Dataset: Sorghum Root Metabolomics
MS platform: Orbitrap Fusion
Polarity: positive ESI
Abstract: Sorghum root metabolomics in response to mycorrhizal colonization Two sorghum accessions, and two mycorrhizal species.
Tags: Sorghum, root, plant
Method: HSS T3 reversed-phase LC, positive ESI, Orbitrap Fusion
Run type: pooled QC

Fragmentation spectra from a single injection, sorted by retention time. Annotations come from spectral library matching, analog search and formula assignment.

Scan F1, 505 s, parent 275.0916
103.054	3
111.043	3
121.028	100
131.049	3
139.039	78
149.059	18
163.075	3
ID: [M+H]+ of Afzelechin (C15H14O5); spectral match. Oc1ccc(C2Oc3cc(O)cc(O)c3CC2O)cc1.
Peak formulas, by exact mass: m/z 103.054 C8H7+ | m/z 111.043 C6H7O2+ | m/z 121.028 C7H5O2+ | m/z 131.049 C9H7O+ | m/z 139.039 C7H7O3+ | m/z 149.059 C9H9O2+ | m/z 163.075 C10H11O2+

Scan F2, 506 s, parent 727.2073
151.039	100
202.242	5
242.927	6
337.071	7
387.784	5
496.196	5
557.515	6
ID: No confident match or formula.

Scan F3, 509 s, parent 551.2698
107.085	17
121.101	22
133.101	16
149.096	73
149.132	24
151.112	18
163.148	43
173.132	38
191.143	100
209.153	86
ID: Ion C25H43O13+, likely [M+H]+ of C25H42O13; structure open.
Peak formulas, by exact mass: m/z 107.085 C8H11+ | m/z 121.101 C9H13+ | m/z 133.101 C10H13+ | m/z 149.096 C10H13O+ | m/z 149.132 C11H17+ | m/z 151.112 C10H15O+ | m/z 163.148 C12H19+ | m/z 173.132 C13H17+ | m/z 191.143 C13H19O+ | m/z 209.153 C13H21O2+

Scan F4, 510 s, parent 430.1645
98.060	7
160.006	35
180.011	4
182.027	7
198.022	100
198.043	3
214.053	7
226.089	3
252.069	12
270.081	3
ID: No confident match or formula.

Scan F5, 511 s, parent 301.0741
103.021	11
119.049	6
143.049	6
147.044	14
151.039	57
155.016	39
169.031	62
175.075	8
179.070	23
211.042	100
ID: Composition C13H17O6S+; not identified further.
Peak formulas, by exact mass: m/z 103.021 C4H7OS+ | m/z 119.049 C8H7O+ | m/z 143.049 C10H7O+ | m/z 147.044 C9H7O2+ | m/z 151.039 C8H7O3+ | m/z 155.016 C7H7O2S+ | m/z 169.031 C8H9O2S+ | m/z 175.075 C11H11O2+ | m/z 179.070 C10H11O3+ | m/z 211.042 C10H11O3S+ (C3H6O3 lost)

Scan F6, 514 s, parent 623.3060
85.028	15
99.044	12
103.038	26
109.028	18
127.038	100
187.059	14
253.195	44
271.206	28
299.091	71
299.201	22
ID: Composition C32H47O12+; not identified further.
Peak formulas, by exact mass: m/z 85.028 C4H5O2+ | m/z 99.044 C5H7O2+ | m/z 103.038 C4H7O3+ | m/z 109.028 C6H5O2+ | m/z 127.038 C6H7O3+ | m/z 187.059 C8H11O5+ | m/z 253.195 C19H25+ | m/z 271.206 C19H27O+ | m/z 299.091 C17H15O5+

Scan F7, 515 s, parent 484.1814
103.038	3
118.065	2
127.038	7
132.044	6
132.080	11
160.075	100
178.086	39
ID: Composition C22H30NO11+; not identified further.
Peak formulas, by exact mass: m/z 127.038 C6H7O3+ | m/z 132.044 C8H6NO+ | m/z 132.080 C9H10N+ | m/z 160.075 C10H10NO+ | m/z 178.086 C10H12NO2+

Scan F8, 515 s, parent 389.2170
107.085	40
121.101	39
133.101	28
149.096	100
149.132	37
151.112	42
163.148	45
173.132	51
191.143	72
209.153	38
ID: Ion C19H33O8+, likely [M+H]+ of C19H32O8; structure open. Class: Fatty Acyls.
Peak formulas, by exact mass: m/z 107.085 C8H11+ | m/z 121.101 C9H13+ | m/z 133.101 C10H13+ | m/z 149.096 C10H13O+ | m/z 149.132 C11H17+ | m/z 151.112 C10H15O+ | m/z 163.148 C12H19+ | m/z 173.132 C13H17+ | m/z 191.143 C13H19O+ | m/z 209.153 C13H21O2+

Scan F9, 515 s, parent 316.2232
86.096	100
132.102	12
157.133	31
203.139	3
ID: Ion C15H30N3O4+, likely [M+H]+ of C15H29N3O4; structure open.
Chance of each structure for C15H29N3O4 [M+H]+: Leu-Ala-Leu, CC(C)CC(N)C(=O)NC(C)C(=O)NC(CC(C)C)C(=O)O (13%) | something else (87%)
Peak formulas, by exact mass: m/z 86.096 C5H12N+ | m/z 132.102 C6H14NO2+ | m/z 157.133 C8H17N2O+

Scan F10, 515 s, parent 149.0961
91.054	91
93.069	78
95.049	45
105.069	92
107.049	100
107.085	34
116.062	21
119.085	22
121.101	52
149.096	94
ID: Composition C10H13O+; not identified further. Possibly an in-source product of F8.
Peak formulas, by exact mass: m/z 91.054 C7H7+ (C3H6O lost) | m/z 93.069 C7H9+ (C3H4O lost) | m/z 95.049 C6H7O+ (C4H6 lost) | m/z 105.069 C8H9+ (C2H4O lost) | m/z 107.049 C7H7O+ (C3H6 lost) | m/z 107.085 C8H11+ (C2H2O lost) | m/z 116.062 C9H8+• | m/z 119.085 C9H11+ (CH2O lost) | m/z 121.101 C9H13+ (CO lost) | m/z 149.096 C10H13O+ (precursor)

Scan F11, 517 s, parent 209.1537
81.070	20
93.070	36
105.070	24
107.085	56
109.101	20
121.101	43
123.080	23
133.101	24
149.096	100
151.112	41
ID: Composition C13H21O2+; not identified further.
Peak formulas, by exact mass: m/z 81.070 C6H9+ | m/z 93.070 C7H9+ | m/z 105.070 C8H9+ | m/z 107.085 C8H11+ | m/z 109.101 C8H13+ | m/z 121.101 C9H13+ (C4H8O2 lost) | m/z 123.080 C8H11O+ (C5H10O lost) | m/z 133.101 C10H13+ (C3H8O2 lost) | m/z 149.096 C10H13O+ (C3H8O lost) | m/z 151.112 C10H15O+ (C3H6O lost)

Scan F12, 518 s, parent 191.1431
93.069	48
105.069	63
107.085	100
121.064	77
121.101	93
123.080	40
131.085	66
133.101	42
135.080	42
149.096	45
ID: Composition C13H19O+; not identified further.
Peak formulas, by exact mass: m/z 93.069 C7H9+ (C6H10O lost) | m/z 105.069 C8H9+ (C5H10O lost) | m/z 107.085 C8H11+ (C5H8O lost) | m/z 121.064 C8H9O+ (C5H10 lost) | m/z 121.101 C9H13+ (C4H6O lost) | m/z 123.080 C8H11O+ (C5H8 lost) | m/z 131.085 C10H11+ (C3H8O lost) | m/z 133.101 C10H13+ (C3H6O lost) | m/z 135.080 C9H11O+ (C4H8 lost) | m/z 149.096 C10H13O+ (C3H6 lost)

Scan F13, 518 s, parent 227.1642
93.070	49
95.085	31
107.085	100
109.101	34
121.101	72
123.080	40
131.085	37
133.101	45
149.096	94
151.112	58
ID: Ion C13H23O3+, likely [M+H]+ of C13H22O3; structure open.
Peak formulas, by exact mass: m/z 93.070 C7H9+ | m/z 95.085 C7H11+ | m/z 107.085 C8H11+ | m/z 109.101 C8H13+ | m/z 121.101 C9H13+ | m/z 123.080 C8H11O+ | m/z 131.085 C10H11+ (C3H12O3 lost) | m/z 133.101 C10H13+ (C3H10O3 lost) | m/z 149.096 C10H13O+ (C3H10O2 lost) | m/z 151.112 C10H15O+ (C3H8O2 lost)

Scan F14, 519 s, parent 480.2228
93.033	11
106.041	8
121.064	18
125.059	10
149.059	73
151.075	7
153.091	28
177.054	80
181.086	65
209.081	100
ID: Ion C24H34NO9+, likely [M+NH4]+ of C24H30O9; structure open.
Peak formulas, by exact mass: m/z 93.033 C6H5O+ | m/z 121.064 C8H9O+ | m/z 125.059 C7H9O2+ | m/z 149.059 C9H9O2+ | m/z 151.075 C9H11O2+ | m/z 153.091 C9H13O2+ | m/z 177.054 C10H9O3+ | m/z 181.086 C10H13O3+ | m/z 209.081 C11H13O4+

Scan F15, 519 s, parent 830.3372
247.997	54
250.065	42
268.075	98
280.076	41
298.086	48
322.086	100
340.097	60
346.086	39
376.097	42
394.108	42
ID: No annotation.

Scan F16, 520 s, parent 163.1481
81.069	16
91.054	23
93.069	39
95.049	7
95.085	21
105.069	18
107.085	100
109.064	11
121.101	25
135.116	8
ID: Composition C12H19+; not identified further.
Peak formulas, by exact mass: m/z 81.069 C6H9+ (C6H10 lost) | m/z 91.054 C7H7+ (C5H12 lost) | m/z 93.069 C7H9+ (C5H10 lost) | m/z 95.085 C7H11+ (C5H8 lost) | m/z 105.069 C8H9+ (C4H10 lost) | m/z 107.085 C8H11+ (C4H8 lost) | m/z 121.101 C9H13+ (C3H6 lost) | m/z 135.116 C10H15+ (C2H4 lost)

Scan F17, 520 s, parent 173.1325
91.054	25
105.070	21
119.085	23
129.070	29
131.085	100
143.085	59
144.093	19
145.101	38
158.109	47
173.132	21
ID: Composition C13H17+; not identified further.
Peak formulas, by exact mass: m/z 91.054 C7H7+ (C6H10 lost) | m/z 105.070 C8H9+ (C5H8 lost) | m/z 119.085 C9H11+ (C4H6 lost) | m/z 129.070 C10H9+ (C3H8 lost) | m/z 131.085 C10H11+ (C3H6 lost) | m/z 143.085 C11H11+ (C2H6 lost) | m/z 144.093 C11H12+• | m/z 145.101 C11H13+ (C2H4 lost) | m/z 158.109 C12H14+• | m/z 173.132 C13H17+ (precursor)

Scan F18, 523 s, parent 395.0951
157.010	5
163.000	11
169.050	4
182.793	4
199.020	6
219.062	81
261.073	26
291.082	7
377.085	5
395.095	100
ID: O=C(OCC(O)COC1OC(C(=O)O)C(O)C(O)C1O)c1ccccc1 or a close isomer (C16H20O10, [M+Na]+).
Peak formulas, by exact mass: m/z 157.010 C4H6NaO5+ | m/z 163.000 C6H4NaO4+ | m/z 169.050 C8H9O4+ | m/z 199.020 C6H8NaO6+ | m/z 219.062 C10H12NaO4+ | m/z 261.073 C12H14NaO5+ | m/z 291.082 C13H16NaO6+ | m/z 395.095 C16H20NaO10+ (precursor)

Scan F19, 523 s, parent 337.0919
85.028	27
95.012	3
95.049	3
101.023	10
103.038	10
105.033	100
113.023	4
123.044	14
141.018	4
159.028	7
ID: Ion formula probably C16H17O8+.
Peak formulas, by exact mass: m/z 85.028 C4H5O2+ | m/z 101.023 C4H5O3+ | m/z 103.038 C4H7O3+ | m/z 105.033 C7H5O+ | m/z 123.044 C7H7O2+ | m/z 159.028 C6H7O5+

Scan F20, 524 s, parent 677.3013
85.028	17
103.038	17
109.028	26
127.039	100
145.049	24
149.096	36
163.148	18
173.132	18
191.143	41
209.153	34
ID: Ion C31H49O16+, likely [M+H]+ of C31H48O16; structure open.
Peak formulas, by exact mass: m/z 85.028 C4H5O2+ | m/z 103.038 C4H7O3+ | m/z 109.028 C6H5O2+ | m/z 127.039 C6H7O3+ | m/z 145.049 C6H9O4+ | m/z 149.096 C10H13O+ | m/z 163.148 C12H19+ | m/z 173.132 C13H17+ | m/z 191.143 C13H19O+ | m/z 209.153 C13H21O2+

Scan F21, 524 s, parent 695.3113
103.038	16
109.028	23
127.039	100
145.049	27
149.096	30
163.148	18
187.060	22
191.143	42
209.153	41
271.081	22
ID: Ion C31H51O17+, likely [M+H]+ of C31H50O17; structure open. Class: Saccharolipids.
Peak formulas, by exact mass: m/z 103.038 C4H7O3+ | m/z 109.028 C6H5O2+ | m/z 127.039 C6H7O3+ | m/z 145.049 C6H9O4+ | m/z 149.096 C10H13O+ | m/z 163.148 C12H19+ | m/z 187.060 C8H11O5+ | m/z 191.143 C13H19O+ | m/z 209.153 C13H21O2+ | m/z 271.081 C12H15O7+

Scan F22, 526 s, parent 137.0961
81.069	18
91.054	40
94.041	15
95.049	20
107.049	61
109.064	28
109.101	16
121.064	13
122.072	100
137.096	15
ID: Composition C9H13O+; not identified further. Possibly formed in the source.
Peak formulas, by exact mass: m/z 81.069 C6H9+ (C3H4O lost) | m/z 91.054 C7H7+ (C2H6O lost) | m/z 94.041 C6H6O+• | m/z 95.049 C6H7O+ (C3H6 lost) | m/z 107.049 C7H7O+ (C2H6 lost) | m/z 109.064 C7H9O+ (C2H4 lost) | m/z 109.101 C8H13+ (CO lost) | m/z 121.064 C8H9O+ (CH4 lost) | m/z 122.072 C8H10O+• | m/z 137.096 C9H13O+ (precursor)

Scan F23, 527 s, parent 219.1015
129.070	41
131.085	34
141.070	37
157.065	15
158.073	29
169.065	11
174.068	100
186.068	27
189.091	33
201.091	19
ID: Composition C13H15O3+; not identified further.
Peak formulas, by exact mass: m/z 129.070 C10H9+ (C3H6O3 lost) | m/z 131.085 C10H11+ (C3H4O3 lost) | m/z 141.070 C11H9+ (C2H6O3 lost) | m/z 157.065 C11H9O+ (C2H6O2 lost) | m/z 158.073 C11H10O+• | m/z 169.065 C12H9O+ (CH6O2 lost) | m/z 174.068 C11H10O2+• | m/z 186.068 C12H10O2+• | m/z 189.091 C12H13O2+ (CH2O lost) | m/z 201.091 C13H13O2+ (H2O lost)

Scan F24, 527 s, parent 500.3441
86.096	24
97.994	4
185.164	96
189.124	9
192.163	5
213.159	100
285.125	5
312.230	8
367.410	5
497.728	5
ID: Ion C24H46N5O6+, likely [M+H]+ of C24H45N5O6; structure open.
Chance of each structure for C24H45N5O6 [M+H]+: CC(C)CC(N)C(=O)NC(C(=O)NC(C(=O)NC(CC(C)C)C(=O)NCC(=O)O)C(C)C)C(C)C (in silico) (6%) | CCC(C)C(NC(=O)C(N)C(C)C)C(=O)NC(C(=O)NC(C(=O)NCC(=O)O)C(C)CC)C(C)C (4%) | something else (90%)
Peak formulas, by exact mass: m/z 86.096 C5H12N+ | m/z 185.164 C10H21N2O+ | m/z 189.124 C8H17N2O3+ | m/z 213.159 C11H21N2O2+

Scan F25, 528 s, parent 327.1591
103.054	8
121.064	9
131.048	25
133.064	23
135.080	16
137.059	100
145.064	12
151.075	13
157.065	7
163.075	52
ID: Composition C20H23O4+; not identified further.
Chance of each structure: Secoisolariciresinol, COc1cc(CC(CO)C(CO)Cc2ccc(O)c(OC)c2)ccc1O as [M+H-2H2O]+ (30%) | COc1ccc2c(c1)CC(C1COc3ccc(OC)cc3C1)CO2 as [M+H]+ (3%) | something else (67%)
Peak formulas, by exact mass: m/z 103.054 C8H7+ | m/z 121.064 C8H9O+ | m/z 131.048 C9H7O+ | m/z 133.064 C9H9O+ | m/z 135.080 C9H11O+ | m/z 137.059 C8H9O2+ | m/z 145.064 C10H9O+ | m/z 151.075 C9H11O2+ | m/z 157.065 C11H9O+ | m/z 163.075 C10H11O2+

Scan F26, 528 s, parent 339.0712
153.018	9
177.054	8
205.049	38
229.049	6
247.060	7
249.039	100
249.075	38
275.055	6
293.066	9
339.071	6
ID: Ion C15H15O9+, likely [M+H]+ of C15H14O9; structure open.
Peak formulas, by exact mass: m/z 153.018 C7H5O4+ | m/z 177.054 C10H9O3+ | m/z 205.049 C11H9O4+ | m/z 229.049 C13H9O4+ | m/z 247.060 C13H11O5+ (C2H4O4 lost) | m/z 249.039 C12H9O6+ (C3H6O3 lost) | m/z 249.075 C13H13O5+ (C2H2O4 lost) | m/z 275.055 C14H11O6+ (CH2O2 + H2O lost) | m/z 339.071 C15H15O9+ (precursor)

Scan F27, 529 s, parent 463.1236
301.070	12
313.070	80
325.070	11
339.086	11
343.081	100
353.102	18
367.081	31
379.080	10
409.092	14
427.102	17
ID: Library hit: Isoscoparin; C22H22O11; [M+H]+; COc1cc(-c2cc(=O)c3c(O)c(C4OC(CO)C(O)C(O)C4O)c(O)cc3o2)ccc1O. Ambiguous: Swertiajaponin (COc1cc2oc(-c3ccc(O)c(O)c3)cc(=O)c2c(O)c1C1OC(CO)C(O)C(O)C1O) fits too. (Phenylpropanoids and polyketides > Flavonoids).
Peak formulas, by exact mass: m/z 301.070 C16H13O6+ | m/z 313.070 C17H13O6+ | m/z 325.070 C18H13O6+ | m/z 339.086 C19H15O6+ | m/z 343.081 C18H15O7+ | m/z 353.102 C20H17O6+ | m/z 367.081 C20H15O7+ (C2H8O4 lost) | m/z 379.080 C21H15O7+ (CH8O4 lost)

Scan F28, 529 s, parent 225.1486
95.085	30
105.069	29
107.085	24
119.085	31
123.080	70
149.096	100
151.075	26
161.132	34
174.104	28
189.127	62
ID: Ion C13H21O3+, likely [M+H]+ of C13H20O3; structure open.
Peak formulas, by exact mass: m/z 95.085 C7H11+ | m/z 105.069 C8H9+ | m/z 107.085 C8H11+ | m/z 119.085 C9H11+ | m/z 123.080 C8H11O+ | m/z 149.096 C10H13O+ (C3H8O2 lost) | m/z 151.075 C9H11O2+ (C4H10O lost) | m/z 161.132 C12H17+ (CH2O2 + H2O lost) | m/z 174.104 C12H14O+• | m/z 189.127 C13H17O+ (2 H2O lost)

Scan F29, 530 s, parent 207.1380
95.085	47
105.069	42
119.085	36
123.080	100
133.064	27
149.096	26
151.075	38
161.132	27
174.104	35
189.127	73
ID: Composition C13H19O2+; not identified further.
Peak formulas, by exact mass: m/z 95.085 C7H11+ | m/z 105.069 C8H9+ | m/z 119.085 C9H11+ (C4H8O2 lost) | m/z 123.080 C8H11O+ (C5H8O lost) | m/z 133.064 C9H9O+ (C4H10O lost) | m/z 149.096 C10H13O+ (C3H6O lost) | m/z 151.075 C9H11O2+ (C4H8 lost) | m/z 161.132 C12H17+ (CH2O2 lost) | m/z 174.104 C12H14O+• | m/z 189.127 C13H17O+ (H2O lost)

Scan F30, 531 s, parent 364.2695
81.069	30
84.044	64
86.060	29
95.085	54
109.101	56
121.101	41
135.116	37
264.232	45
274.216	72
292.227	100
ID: Ion C18H38NO6+, likely [M+H]+ of C18H37NO6; structure open.
Chance of each structure for C18H37NO6 [M+H]+: OCCCC(O)CCCCCCCCC(O)C1NC(CO)C(O)C1O (23%) | OCCCCC(O)CCCCCCCC(O)C1NC(CO)C(O)C1O (in silico) (6%) | OCCCC(O)C(O)CCCCCCCCC1NC(CO)C(O)C1O (4%) | something else (67%)
Peak formulas, by exact mass: m/z 81.069 C6H9+ | m/z 84.044 C4H6NO+ | m/z 86.060 C4H8NO+ | m/z 95.085 C7H11+ | m/z 109.101 C8H13+ | m/z 121.101 C9H13+ | m/z 135.116 C10H15+ | m/z 264.232 C17H30NO+ | m/z 274.216 C18H28NO+ (H10O5 lost) | m/z 292.227 C18H30NO2+ (H8O4 lost)
